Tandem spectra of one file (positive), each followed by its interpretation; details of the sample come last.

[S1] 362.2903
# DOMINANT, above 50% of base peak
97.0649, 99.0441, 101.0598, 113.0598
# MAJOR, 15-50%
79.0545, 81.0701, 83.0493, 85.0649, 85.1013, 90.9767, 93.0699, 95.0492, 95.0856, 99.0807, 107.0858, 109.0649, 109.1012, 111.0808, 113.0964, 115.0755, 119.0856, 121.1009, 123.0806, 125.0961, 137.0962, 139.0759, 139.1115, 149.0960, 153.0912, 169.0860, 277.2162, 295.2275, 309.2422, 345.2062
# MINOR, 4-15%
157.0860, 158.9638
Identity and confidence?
Likely formula C19H36O5 ([M+NH4]+, ion C19H40NO5+). Estimated probability 0.96. RT = 9.7 min.
Annotated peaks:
79.0545 C6H7+
81.0701 C6H9+
83.0493 C5H7O+
85.0649 C5H9O+
85.1013 C6H13+
93.0699 C7H9+
95.0492 C6H7O+
95.0856 C7H11+
97.0649 C6H9O+
99.0441 C5H7O2+
99.0807 C6H11O+
101.0598 C5H9O2+
107.0858 C8H11+
109.0649 C7H9O+
109.1012 C8H13+
111.0808 C7H11O+
113.0598 C6H9O2+
113.0964 C7H13O+
115.0755 C6H11O2+
119.0856 C9H11+
121.1009 C9H13+
125.0961 C8H13O+
137.0962 C9H13O+
139.0759 C8H11O2+
139.1115 C9H15O+
149.0960 C10H13O+
153.0912 C9H13O2+
157.0860 C8H13O3+
169.0860 C9H13O3+ (C10H27NO2 lost)
277.2162 C18H29O2+ (CH11NO3 lost)
295.2275 C18H31O3+ (CH9NO2 lost)
309.2422 C19H33O3+ (2 H2O + NH3 lost)

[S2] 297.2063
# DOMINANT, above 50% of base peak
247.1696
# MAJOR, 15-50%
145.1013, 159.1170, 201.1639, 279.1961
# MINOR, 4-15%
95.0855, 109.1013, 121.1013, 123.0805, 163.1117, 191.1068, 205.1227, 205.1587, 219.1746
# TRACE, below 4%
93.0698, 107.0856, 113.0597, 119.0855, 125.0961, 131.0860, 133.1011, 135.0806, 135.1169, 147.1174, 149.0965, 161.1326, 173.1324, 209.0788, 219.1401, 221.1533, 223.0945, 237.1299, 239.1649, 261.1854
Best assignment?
The ion is C17H29O4+. Estimated probability 1.00. RT = 9.2 min.
Annotated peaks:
95.0855 C7H11+
109.1013 C8H13+ (C9H16O4 lost)
121.1013 C9H13+ (C8H16O4 lost)
145.1013 C11H13+ (C6H16O4 lost)
159.1170 C12H15+ (C5H14O4 lost)
163.1117 C11H15O+ (C6H14O3 lost)
201.1639 C15H21+ (C2H8O4 lost)
205.1587 C14H21O+ (C3H8O3 lost)
219.1746 C15H23O+ (C2H6O3 lost)
247.1696 C16H23O2+ (CH6O2 lost)
279.1961 C17H27O3+ (H2O lost)

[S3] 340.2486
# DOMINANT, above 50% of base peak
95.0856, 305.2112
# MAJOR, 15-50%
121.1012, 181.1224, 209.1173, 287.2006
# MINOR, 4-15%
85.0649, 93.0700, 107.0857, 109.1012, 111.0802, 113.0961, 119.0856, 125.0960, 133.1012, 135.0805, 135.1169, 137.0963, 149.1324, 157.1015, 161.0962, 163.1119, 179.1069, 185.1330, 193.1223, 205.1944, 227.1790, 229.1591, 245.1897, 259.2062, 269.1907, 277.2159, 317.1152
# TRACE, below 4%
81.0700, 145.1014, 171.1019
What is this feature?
The ion is C19H34NO4+. Estimated probability 1.00. RT = 9.8 min.
Annotated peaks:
85.0649 C5H9O+
93.0700 C7H9+
95.0856 C7H11+
107.0857 C8H11+
109.1012 C8H13+
111.0802 C7H11O+
113.0961 C7H13O+
119.0856 C9H11+
121.1012 C9H13+
125.0960 C8H13O+
133.1012 C10H13+
135.0805 C9H11O+
135.1169 C10H15+
137.0963 C9H13O+
149.1324 C11H17+ (C8H17NO4 lost)
157.1015 C12H13+ (C7H21NO4 lost)
161.0962 C11H13O+ (C8H21NO3 lost)
163.1119 C11H15O+ (C8H19NO3 lost)
179.1069 C11H15O2+ (C8H19NO2 lost)
181.1224 C11H17O2+ (C8H17NO2 lost)
185.1330 C14H17+ (C5H17NO4 lost)
193.1223 C12H17O2+ (C7H17NO2 lost)
205.1944 C15H25+ (C4H9NO4 lost)
209.1173 C12H17O3+ (C7H17NO lost)
227.1790 C17H23+ (C2H11NO4 lost)
229.1591 C16H21O+ (C3H13NO3 lost)
245.1897 C17H25O+ (C2H9NO3 lost)
259.2062 C18H27O+ (CH7NO3 lost)
269.1907 C19H25O+ (H9NO3 lost)
277.2159 C18H29O2+ (CH5NO2 lost)
287.2006 C19H27O2+ (2 H2O + NH3 lost)
305.2112 C19H29O3+ (H2O + NH3 lost)

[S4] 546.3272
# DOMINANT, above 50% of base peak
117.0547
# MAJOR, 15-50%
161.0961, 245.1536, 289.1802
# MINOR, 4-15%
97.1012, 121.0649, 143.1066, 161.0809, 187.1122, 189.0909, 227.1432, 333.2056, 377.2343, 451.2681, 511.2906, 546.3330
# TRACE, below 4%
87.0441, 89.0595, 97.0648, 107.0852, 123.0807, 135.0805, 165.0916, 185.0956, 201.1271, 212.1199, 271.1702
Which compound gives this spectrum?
Likely formula C27H44O10 ([M+NH4]+, ion C27H48NO10+). Estimated probability 0.94. RT = 9.2 min.
Annotated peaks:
97.1012 C7H13+
117.0547 C5H9O3+
121.0649 C8H9O+
143.1066 C8H15O2+
161.0809 C7H13O4+
161.0961 C11H13O+
187.1122 C13H15O+
189.0909 C12H13O2+
227.1432 C16H19O+
245.1536 C16H21O2+
289.1802 C18H25O3+
451.2681 C25H39O7+ (C2H9NO3 lost)
511.2906 C27H43O9+ (H2O + NH3 lost)
546.3330 C27H48NO10+ (precursor)

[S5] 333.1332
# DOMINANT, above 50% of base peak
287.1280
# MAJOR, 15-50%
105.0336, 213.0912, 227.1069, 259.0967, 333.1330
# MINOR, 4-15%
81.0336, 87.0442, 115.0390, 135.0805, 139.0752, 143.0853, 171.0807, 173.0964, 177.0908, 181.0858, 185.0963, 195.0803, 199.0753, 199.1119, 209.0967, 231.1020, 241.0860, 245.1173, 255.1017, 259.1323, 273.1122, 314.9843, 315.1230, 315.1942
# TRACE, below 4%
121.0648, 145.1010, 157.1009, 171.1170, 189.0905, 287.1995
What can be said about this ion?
Likely formula C18H20O6 ([M+H]+, ion C18H21O6+). Estimated probability 0.90. RT = 9.5 min.
Annotated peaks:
81.0336 C5H5O+
87.0442 C4H7O2+
105.0336 C7H5O+
115.0390 C5H7O3+
135.0805 C9H11O+ (C9H10O5 lost)
139.0752 C8H11O2+ (C10H10O4 lost)
143.0853 C11H11+ (C7H10O6 lost)
171.0807 C12H11O+ (C6H10O5 lost)
173.0964 C12H13O+ (C6H8O5 lost)
177.0908 C11H13O2+ (C7H8O4 lost)
181.0858 C10H13O3+ (C8H8O3 lost)
185.0963 C13H13O+ (C5H8O5 lost)
195.0803 C14H11O+ (C4H10O5 lost)
199.0753 C13H11O2+ (C5H10O4 lost)
199.1119 C14H15O+ (C4H6O5 lost)
209.0967 C15H13O+ (C3H8O5 lost)
213.0912 C14H13O2+ (C4H8O4 lost)
227.1069 C15H15O2+ (C3H6O4 lost)
231.1020 C14H15O3+ (C4H6O3 lost)
241.0860 C15H13O3+ (C3H8O3 lost)
245.1173 C15H17O3+ (C3H4O3 lost)
255.1017 C16H15O3+ (C2H6O3 lost)
259.0967 C15H15O4+ (C3H6O2 lost)
259.1323 C16H19O3+ (C2H2O3 lost)
273.1122 C16H17O4+ (C2H4O2 lost)
287.1280 C17H19O4+ (CH2O2 lost)
315.1230 C18H19O5+ (H2O lost)
333.1330 C18H21O6+ (precursor)

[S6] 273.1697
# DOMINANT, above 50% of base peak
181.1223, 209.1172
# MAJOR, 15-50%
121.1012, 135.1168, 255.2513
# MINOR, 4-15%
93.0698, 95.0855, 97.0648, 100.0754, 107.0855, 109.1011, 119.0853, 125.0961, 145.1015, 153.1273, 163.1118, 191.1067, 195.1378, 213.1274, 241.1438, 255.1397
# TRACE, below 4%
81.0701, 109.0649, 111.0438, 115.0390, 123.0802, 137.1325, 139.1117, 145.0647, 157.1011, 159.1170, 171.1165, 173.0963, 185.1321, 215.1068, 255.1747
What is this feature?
Likely formula C14H24O5 ([M+H]+, ion C14H25O5+). Estimated probability 0.97. RT = 9.0 min.
Annotated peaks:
93.0698 C7H9+ (C7H16O5 lost)
95.0855 C7H11+ (C7H14O5 lost)
97.0648 C6H9O+ (C8H16O4 lost)
107.0855 C8H11+ (C6H14O5 lost)
109.1011 C8H13+ (C6H12O5 lost)
119.0853 C9H11+ (C5H14O5 lost)
121.1012 C9H13+ (C5H12O5 lost)
125.0961 C8H13O+ (C6H12O4 lost)
135.1168 C10H15+ (C4H10O5 lost)
145.1015 C11H13+ (C3H12O5 lost)
153.1273 C10H17O+ (C4H8O4 lost)
163.1118 C11H15O+ (C3H10O4 lost)
181.1223 C11H17O2+ (C3H8O3 lost)
191.1067 C12H15O2+ (C2H10O3 lost)
195.1378 C12H19O2+ (C2H6O3 lost)
209.1172 C12H17O3+ (C2H8O2 lost)
241.1438 C13H21O4+ (CH4O lost)
Candidates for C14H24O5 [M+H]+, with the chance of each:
dimethyl 4-oxododecanedioate, COC(=O)CCCCCCCC(=O)CCC(=O)OC (0.11)
none of these (0.89)

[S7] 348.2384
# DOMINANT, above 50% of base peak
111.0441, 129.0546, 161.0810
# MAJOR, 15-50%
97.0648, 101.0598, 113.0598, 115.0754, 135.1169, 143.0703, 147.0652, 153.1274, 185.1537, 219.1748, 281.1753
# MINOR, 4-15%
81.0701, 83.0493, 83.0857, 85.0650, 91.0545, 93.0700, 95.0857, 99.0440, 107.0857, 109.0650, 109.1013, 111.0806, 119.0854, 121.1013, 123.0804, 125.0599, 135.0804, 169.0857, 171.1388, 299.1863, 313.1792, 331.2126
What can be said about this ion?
Likely formula C17H30O6 ([M+NH4]+, ion C17H34NO6+). Estimated probability 0.97. RT = 9.7 min.
Annotated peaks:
81.0701 C6H9+
83.0493 C5H7O+
83.0857 C6H11+
85.0650 C5H9O+
91.0545 C7H7+
93.0700 C7H9+
95.0857 C7H11+
97.0648 C6H9O+
99.0440 C5H7O2+
101.0598 C5H9O2+
107.0857 C8H11+
109.0650 C7H9O+
109.1013 C8H13+
111.0441 C6H7O2+
111.0806 C7H11O+
113.0598 C6H9O2+
115.0754 C6H11O2+
119.0854 C9H11+
121.1013 C9H13+
125.0599 C7H9O2+
129.0546 C6H9O3+
135.0804 C9H11O+
135.1169 C10H15+
143.0703 C7H11O3+
147.0652 C6H11O4+
153.1274 C10H17O+ (C7H17NO5 lost)
161.0810 C7H13O4+ (C10H21NO2 lost)
169.0857 C9H13O3+ (C8H21NO3 lost)
171.1388 C10H19O2+ (C7H15NO4 lost)
185.1537 C11H21O2+ (C6H13NO4 lost)
219.1748 C15H23O+ (C2H11NO5 lost)
281.1753 C16H25O4+ (CH9NO2 lost)
299.1863 C16H27O5+ (CH7NO lost)
331.2126 C17H31O6+ (NH3 lost)

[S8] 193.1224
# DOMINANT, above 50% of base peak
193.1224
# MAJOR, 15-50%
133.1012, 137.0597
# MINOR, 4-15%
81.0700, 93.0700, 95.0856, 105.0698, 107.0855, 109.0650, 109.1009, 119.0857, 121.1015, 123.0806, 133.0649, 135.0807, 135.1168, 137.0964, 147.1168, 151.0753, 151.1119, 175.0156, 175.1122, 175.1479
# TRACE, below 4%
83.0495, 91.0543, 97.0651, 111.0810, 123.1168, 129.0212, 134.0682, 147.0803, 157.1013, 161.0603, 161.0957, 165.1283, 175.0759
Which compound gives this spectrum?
The ion is C12H17O2+. Estimated probability 1.00. RT = 9.3 min.
Annotated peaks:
81.0700 C6H9+ (C6H8O2 lost)
83.0495 C5H7O+ (C7H10O lost)
91.0543 C7H7+ (C5H10O2 lost)
93.0700 C7H9+ (C5H8O2 lost)
95.0856 C7H11+ (C5H6O2 lost)
97.0651 C6H9O+ (C6H8O lost)
105.0698 C8H9+ (C4H8O2 lost)
107.0855 C8H11+ (C4H6O2 lost)
109.0650 C7H9O+ (C5H8O lost)
109.1009 C8H13+ (C4H4O2 lost)
111.0810 C7H11O+ (C5H6O lost)
119.0857 C9H11+ (C3H6O2 lost)
121.1015 C9H13+ (C3H4O2 lost)
123.1168 C9H15+ (C3H2O2 lost)
133.0649 C9H9O+ (C3H8O lost)
133.1012 C10H13+ (C2H4O2 lost)
135.0807 C9H11O+ (C3H6O lost)
135.1168 C10H15+ (C2H2O2 lost)
137.0597 C8H9O2+ (C4H8 lost)
137.0964 C9H13O+ (C3H4O lost)
147.0803 C10H11O+ (C2H6O lost)
147.1168 C11H15+ (CH2O2 lost)
151.0753 C9H11O2+ (C3H6 lost)
151.1119 C10H15O+ (C2H2O lost)
157.1013 C12H13+ (2 H2O lost)
161.0957 C11H13O+ (CH4O lost)
165.1283 C11H17O+ (CO lost)
175.1122 C12H15O+ (H2O lost)
193.1224 C12H17O2+ (precursor)

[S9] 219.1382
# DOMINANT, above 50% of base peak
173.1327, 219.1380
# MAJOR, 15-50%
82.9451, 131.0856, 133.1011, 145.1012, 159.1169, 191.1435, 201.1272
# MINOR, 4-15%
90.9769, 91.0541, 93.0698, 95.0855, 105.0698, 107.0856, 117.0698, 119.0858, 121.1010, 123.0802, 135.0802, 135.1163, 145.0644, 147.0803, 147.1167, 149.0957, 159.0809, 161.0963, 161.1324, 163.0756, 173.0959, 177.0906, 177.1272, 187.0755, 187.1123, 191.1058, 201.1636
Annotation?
The ion is C14H19O2+. Estimated probability 1.00. RT = 9.6 min.
Annotated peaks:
91.0541 C7H7+ (C7H12O2 lost)
93.0698 C7H9+ (C7H10O2 lost)
95.0855 C7H11+ (C7H8O2 lost)
105.0698 C8H9+ (C6H10O2 lost)
107.0856 C8H11+ (C6H8O2 lost)
117.0698 C9H9+ (C5H10O2 lost)
119.0858 C9H11+ (C5H8O2 lost)
121.1010 C9H13+ (C5H6O2 lost)
131.0856 C10H11+ (C4H8O2 lost)
133.1011 C10H13+ (C4H6O2 lost)
135.0802 C9H11O+ (C5H8O lost)
135.1163 C10H15+ (C4H4O2 lost)
145.0644 C10H9O+ (C4H10O lost)
145.1012 C11H13+ (C3H6O2 lost)
147.0803 C10H11O+ (C4H8O lost)
147.1167 C11H15+ (C3H4O2 lost)
149.0957 C10H13O+ (C4H6O lost)
159.0809 C11H11O+ (C3H8O lost)
159.1169 C12H15+ (C2H4O2 lost)
161.0963 C11H13O+ (C3H6O lost)
161.1324 C12H17+ (C2H2O2 lost)
163.0756 C10H11O2+ (C4H8 lost)
173.0959 C12H13O+ (C2H6O lost)
173.1327 C13H17+ (CH2O2 lost)
177.0906 C11H13O2+ (C3H6 lost)
177.1272 C12H17O+ (C2H2O lost)
187.1123 C13H15O+ (CH4O lost)
191.1058 C12H15O2+ (C2H4 lost)
191.1435 C13H19O+ (CO lost)
201.1272 C14H17O+ (H2O lost)
219.1380 C14H19O2+ (precursor)

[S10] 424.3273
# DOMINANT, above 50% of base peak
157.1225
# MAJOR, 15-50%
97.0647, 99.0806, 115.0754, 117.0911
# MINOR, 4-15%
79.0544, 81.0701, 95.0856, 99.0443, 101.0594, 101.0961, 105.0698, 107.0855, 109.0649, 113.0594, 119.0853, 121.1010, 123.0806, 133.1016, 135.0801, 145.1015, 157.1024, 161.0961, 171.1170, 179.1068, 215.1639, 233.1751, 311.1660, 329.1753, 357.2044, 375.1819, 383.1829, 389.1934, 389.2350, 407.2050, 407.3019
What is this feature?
Likely formula C21H42O7 ([M+NH4]+, ion C21H46NO7+). Estimated probability 0.95. RT = 9.2 min.
Annotated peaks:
79.0544 C6H7+
81.0701 C6H9+
95.0856 C7H11+
97.0647 C6H9O+
99.0443 C5H7O2+
99.0806 C6H11O+
101.0594 C5H9O2+
101.0961 C6H13O+
105.0698 C8H9+
107.0855 C8H11+
109.0649 C7H9O+
113.0594 C6H9O2+
115.0754 C6H11O2+
117.0911 C6H13O2+
119.0853 C9H11+
121.1010 C9H13+
133.1016 C10H13+
135.0801 C9H11O+
145.1015 C11H13+
157.1225 C9H17O2+
161.0961 C11H13O+
171.1170 C13H15+
179.1068 C11H15O2+
215.1639 C12H23O3+
233.1751 C12H25O4+ (C9H21NO3 lost)
Candidates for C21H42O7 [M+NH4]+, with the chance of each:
C=CCOCC(C)OCC(C)OCC(C)OCC(C)OCC(C)OCC(C)O (0.41)
none of these (0.59)

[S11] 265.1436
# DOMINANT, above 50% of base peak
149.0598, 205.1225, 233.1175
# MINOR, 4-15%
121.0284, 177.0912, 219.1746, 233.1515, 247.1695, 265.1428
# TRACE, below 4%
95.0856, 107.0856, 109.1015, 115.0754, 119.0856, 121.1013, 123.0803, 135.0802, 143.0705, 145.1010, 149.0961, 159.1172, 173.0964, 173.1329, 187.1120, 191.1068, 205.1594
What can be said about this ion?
Likely formula C15H20O4 ([M+H]+, ion C15H21O4+). Estimated probability 0.97. RT = 9.7 min.
Annotated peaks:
121.0284 C7H5O2+ (C8H16O2 lost)
149.0598 C9H9O2+ (C6H12O2 lost)
177.0912 C11H13O2+ (C4H8O2 lost)
205.1225 C13H17O2+ (C2H4O2 lost)
233.1175 C14H17O3+ (CH4O lost)
265.1428 C15H21O4+ (precursor)
Candidates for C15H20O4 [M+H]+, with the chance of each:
methyl 6-(4-ethoxyphenyl)-6-oxohexanoate, CCOc1ccc(C(=O)CCCCC(=O)OC)cc1 (0.44)
none of these (0.56)

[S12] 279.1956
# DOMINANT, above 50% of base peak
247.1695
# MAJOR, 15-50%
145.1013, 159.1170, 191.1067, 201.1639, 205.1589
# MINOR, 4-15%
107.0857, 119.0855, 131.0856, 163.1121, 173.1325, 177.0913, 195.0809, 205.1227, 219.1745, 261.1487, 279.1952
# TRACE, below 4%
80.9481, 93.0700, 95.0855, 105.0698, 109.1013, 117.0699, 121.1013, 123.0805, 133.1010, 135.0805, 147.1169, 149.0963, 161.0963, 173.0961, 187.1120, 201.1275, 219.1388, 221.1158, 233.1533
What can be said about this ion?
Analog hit: Methyl jasmonate | CCC=CCC1C(=O)CCC1CC(=O)OC | [M+H]+ | delta +54.0470 | +C4H6. That gives C17H26O3 ([M+H]+). The formula is firmer than the structure. RT = 9.2 min.
Annotated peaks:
93.0700 C7H9+ (C10H18O3 lost)
95.0855 C7H11+ (C10H16O3 lost)
105.0698 C8H9+ (C9H18O3 lost)
107.0857 C8H11+ (C9H16O3 lost)
109.1013 C8H13+ (C9H14O3 lost)
119.0855 C9H11+ (C8H16O3 lost)
121.1013 C9H13+ (C8H14O3 lost)
131.0856 C10H11+ (C7H16O3 lost)
133.1010 C10H13+ (C7H14O3 lost)
145.1013 C11H13+ (C6H14O3 lost)
147.1169 C11H15+ (C6H12O3 lost)
149.0963 C10H13O+ (C7H14O2 lost)
159.1170 C12H15+ (C5H12O3 lost)
163.1121 C11H15O+ (C6H12O2 lost)
173.1325 C13H17+ (C4H10O3 lost)
191.1067 C12H15O2+ (C5H12O lost)
201.1639 C15H21+ (C2H6O3 lost)
205.1227 C13H17O2+ (C4H10O lost)
205.1589 C14H21O+ (C3H6O2 lost)
219.1388 C14H19O2+ (C3H8O lost)
219.1745 C15H23O+ (C2H4O2 lost)
247.1695 C16H23O2+ (CH4O lost)
279.1952 C17H27O3+ (precursor)

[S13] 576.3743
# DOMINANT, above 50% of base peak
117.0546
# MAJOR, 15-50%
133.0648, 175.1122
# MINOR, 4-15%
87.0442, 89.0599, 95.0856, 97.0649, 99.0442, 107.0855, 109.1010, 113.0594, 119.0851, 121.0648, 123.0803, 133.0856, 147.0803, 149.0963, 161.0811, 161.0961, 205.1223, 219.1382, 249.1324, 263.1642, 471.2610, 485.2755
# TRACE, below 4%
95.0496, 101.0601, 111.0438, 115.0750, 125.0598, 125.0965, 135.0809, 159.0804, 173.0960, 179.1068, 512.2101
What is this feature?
Likely formula C29H50O10 ([M+NH4]+, ion C29H54NO10+). Likely class: Benzene and substituted derivatives. Estimated probability 0.96. RT = 9.7 min.
Annotated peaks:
87.0442 C4H7O2+
89.0599 C4H9O2+
95.0856 C7H11+
97.0649 C6H9O+
99.0442 C5H7O2+
107.0855 C8H11+
109.1010 C8H13+
113.0594 C6H9O2+
117.0546 C5H9O3+
119.0851 C9H11+
121.0648 C8H9O+
133.0648 C9H9O+
133.0856 C6H13O3+
147.0803 C10H11O+
149.0963 C10H13O+
161.0811 C7H13O4+
161.0961 C11H13O+
175.1122 C12H15O+
205.1223 C13H17O2+
219.1382 C14H19O2+
263.1642 C16H23O3+

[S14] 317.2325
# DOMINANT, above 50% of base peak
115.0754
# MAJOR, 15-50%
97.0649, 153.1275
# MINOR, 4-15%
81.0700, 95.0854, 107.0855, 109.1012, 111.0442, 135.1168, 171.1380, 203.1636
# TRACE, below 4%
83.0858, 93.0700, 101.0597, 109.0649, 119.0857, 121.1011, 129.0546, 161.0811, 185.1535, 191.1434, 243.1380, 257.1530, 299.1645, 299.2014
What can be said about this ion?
Likely formula C17H32O5 ([M+H]+, ion C17H33O5+). Estimated probability 0.98. RT = 9.9 min.
Annotated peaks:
81.0700 C6H9+
95.0854 C7H11+
97.0649 C6H9O+
107.0855 C8H11+
109.1012 C8H13+
111.0442 C6H7O2+
115.0754 C6H11O2+
135.1168 C10H15+ (C7H18O5 lost)
153.1275 C10H17O+ (C7H16O4 lost)
171.1380 C10H19O2+ (C7H14O3 lost)
203.1636 C11H23O3+ (C6H10O2 lost)

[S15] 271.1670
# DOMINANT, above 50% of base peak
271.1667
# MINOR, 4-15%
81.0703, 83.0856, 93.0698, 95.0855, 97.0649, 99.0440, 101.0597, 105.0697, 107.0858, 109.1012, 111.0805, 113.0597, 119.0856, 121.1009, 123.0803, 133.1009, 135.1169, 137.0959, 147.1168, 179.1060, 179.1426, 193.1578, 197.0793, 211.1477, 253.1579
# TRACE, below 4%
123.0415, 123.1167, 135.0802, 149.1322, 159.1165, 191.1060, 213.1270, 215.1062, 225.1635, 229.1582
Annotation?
The ion is C16H24NaO2+. Another ion of the same compound would help confirm this. Estimated probability 0.93. RT = 9.9 min.
Annotated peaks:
81.0703 C6H9+ (C10H15NaO2 lost)
83.0856 C6H11+ (C10H13NaO2 lost)
93.0698 C7H9+ (C9H15NaO2 lost)
95.0855 C7H11+ (C9H13NaO2 lost)
97.0649 C6H9O+ (C10H15NaO lost)
99.0440 C5H7O2+ (C11H17Na lost)
101.0597 C5H9O2+ (C11H15Na lost)
105.0697 C8H9+ (C8H15NaO2 lost)
107.0858 C8H11+ (C8H13NaO2 lost)
109.1012 C8H13+ (C8H11NaO2 lost)
111.0805 C7H11O+ (C9H13NaO lost)
113.0597 C6H9O2+ (C10H15Na lost)
119.0856 C9H11+ (C7H13NaO2 lost)
121.1009 C9H13+ (C7H11NaO2 lost)
123.0415 C5H8NaO2+ (C11H16 lost)
123.1167 C9H15+ (C7H9NaO2 lost)
133.1009 C10H13+ (C6H11NaO2 lost)
135.0802 C9H11O+ (C7H13NaO lost)
135.1169 C10H15+ (C6H9NaO2 lost)
137.0959 C9H13O+ (C7H11NaO lost)
147.1168 C11H15+ (C5H9NaO2 lost)
149.1322 C11H17+ (C5H7NaO2 lost)
159.1165 C12H15+ (C4H9NaO2 lost)
179.1060 C11H15O2+ (C5H9Na lost)
179.1426 C12H19O+ (C4H5NaO lost)
191.1060 C12H15O2+ (C4H9Na lost)
193.1578 C13H21O+ (C3H3NaO lost)
211.1477 C16H19+ (H5NaO2 lost)
229.1582 C16H21O+ (H3NaO lost)
271.1667 C16H24NaO2+ (precursor)

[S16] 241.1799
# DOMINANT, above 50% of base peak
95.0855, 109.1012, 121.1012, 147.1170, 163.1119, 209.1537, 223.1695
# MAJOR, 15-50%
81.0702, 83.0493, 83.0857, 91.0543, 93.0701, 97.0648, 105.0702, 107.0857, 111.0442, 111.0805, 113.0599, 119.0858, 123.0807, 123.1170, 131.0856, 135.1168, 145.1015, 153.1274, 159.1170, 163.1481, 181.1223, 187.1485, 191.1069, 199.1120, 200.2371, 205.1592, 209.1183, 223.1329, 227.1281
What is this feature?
The ion is C14H25O3+. Estimated probability 0.98. RT = 9.2 min.
Annotated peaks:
81.0702 C6H9+ (C8H16O3 lost)
83.0493 C5H7O+ (C9H18O2 lost)
83.0857 C6H11+ (C8H14O3 lost)
91.0543 C7H7+ (C7H18O3 lost)
93.0701 C7H9+ (C7H16O3 lost)
95.0855 C7H11+ (C7H14O3 lost)
97.0648 C6H9O+ (C8H16O2 lost)
105.0702 C8H9+ (C6H16O3 lost)
107.0857 C8H11+ (C6H14O3 lost)
109.1012 C8H13+ (C6H12O3 lost)
111.0442 C6H7O2+ (C8H18O lost)
111.0805 C7H11O+ (C7H14O2 lost)
113.0599 C6H9O2+ (C8H16O lost)
119.0858 C9H11+ (C5H14O3 lost)
121.1012 C9H13+ (C5H12O3 lost)
123.1170 C9H15+ (C5H10O3 lost)
131.0856 C10H11+ (C4H14O3 lost)
135.1168 C10H15+ (C4H10O3 lost)
145.1015 C11H13+ (C3H12O3 lost)
147.1170 C11H15+ (C3H10O3 lost)
153.1274 C10H17O+ (C4H8O2 lost)
159.1170 C12H15+ (C2H10O3 lost)
163.1119 C11H15O+ (C3H10O2 lost)
163.1481 C12H19+ (C2H6O3 lost)
181.1223 C11H17O2+ (C3H8O lost)
187.1485 C14H19+ (3 H2O lost)
205.1592 C14H21O+ (2 H2O lost)
209.1537 C13H21O2+ (CH4O lost)
223.1695 C14H23O2+ (H2O lost)

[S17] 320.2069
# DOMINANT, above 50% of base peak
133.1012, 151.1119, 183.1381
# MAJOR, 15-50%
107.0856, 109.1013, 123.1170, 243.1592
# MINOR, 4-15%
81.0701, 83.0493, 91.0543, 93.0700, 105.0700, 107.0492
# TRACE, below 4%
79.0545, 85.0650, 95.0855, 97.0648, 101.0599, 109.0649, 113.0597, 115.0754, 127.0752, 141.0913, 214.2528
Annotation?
The ion is C15H30NO6+. Estimated probability 1.00. RT = 9.7 min.
Annotated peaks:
81.0701 C6H9+
83.0493 C5H7O+
91.0543 C7H7+
93.0700 C7H9+
105.0700 C8H9+
107.0492 C7H7O+
107.0856 C8H11+
109.1013 C8H13+
123.1170 C9H15+ (C6H15NO6 lost)
133.1012 C10H13+ (C5H17NO6 lost)
151.1119 C10H15O+ (C5H15NO5 lost)
183.1381 C11H19O2+ (C4H11NO4 lost)
243.1592 C13H23O4+ (C2H7NO2 lost)

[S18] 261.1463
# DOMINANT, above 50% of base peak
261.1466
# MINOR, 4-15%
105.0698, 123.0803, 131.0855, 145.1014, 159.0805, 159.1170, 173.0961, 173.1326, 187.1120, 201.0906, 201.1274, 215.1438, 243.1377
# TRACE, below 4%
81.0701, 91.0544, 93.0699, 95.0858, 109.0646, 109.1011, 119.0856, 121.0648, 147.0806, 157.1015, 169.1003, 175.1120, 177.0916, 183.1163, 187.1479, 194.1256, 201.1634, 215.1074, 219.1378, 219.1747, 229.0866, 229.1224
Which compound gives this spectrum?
Likely formula C14H22O3 ([M+Na]+, ion C14H22NaO3+). Another ion of the same compound would help confirm this. Estimated probability 0.91. RT = 9.1 min.
Annotated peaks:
81.0701 C6H9+ (C8H13NaO3 lost)
91.0544 C7H7+ (C7H15NaO3 lost)
93.0699 C7H9+ (C7H13NaO3 lost)
95.0858 C7H11+ (C7H11NaO3 lost)
105.0698 C8H9+ (C6H13NaO3 lost)
109.0646 C7H9O+ (C7H13NaO2 lost)
109.1011 C8H13+ (C6H9NaO3 lost)
119.0856 C9H11+ (C5H11NaO3 lost)
121.0648 C8H9O+ (C6H13NaO2 lost)
131.0855 C10H11+ (C4H11NaO3 lost)
145.1014 C11H13+ (C3H9NaO3 lost)
147.0806 C10H11O+ (C4H11NaO2 lost)
157.1015 C12H13+ (C2H9NaO3 lost)
159.0805 C11H11O+ (C3H11NaO2 lost)
159.1170 C12H15+ (C2H7NaO3 lost)
173.0961 C12H13O+ (C2H9NaO2 lost)
173.1326 C13H17+ (CH5NaO3 lost)
175.1120 C12H15O+ (C2H7NaO2 lost)
177.0916 C11H13O2+ (C3H9NaO lost)
183.1163 C14H15+ (H7NaO3 lost)
187.1120 C13H15O+ (CH7NaO2 lost)
187.1479 C14H19+ (H3NaO3 lost)
201.1274 C14H17O+ (H5NaO2 lost)
219.1378 C14H19O2+ (H3NaO lost)
261.1466 C14H22NaO3+ (precursor)

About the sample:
Source given for the study: environmental samples
Mass spectrometer: Q Exactive
Study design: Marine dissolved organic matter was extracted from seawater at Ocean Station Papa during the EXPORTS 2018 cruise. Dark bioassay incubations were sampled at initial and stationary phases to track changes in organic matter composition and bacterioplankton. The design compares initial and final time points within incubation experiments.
This injection: material: seawater dissolved organic matter extract; extract: PPL solid-phase extraction, methanol eluate; setting: dark incubation experiment
Title: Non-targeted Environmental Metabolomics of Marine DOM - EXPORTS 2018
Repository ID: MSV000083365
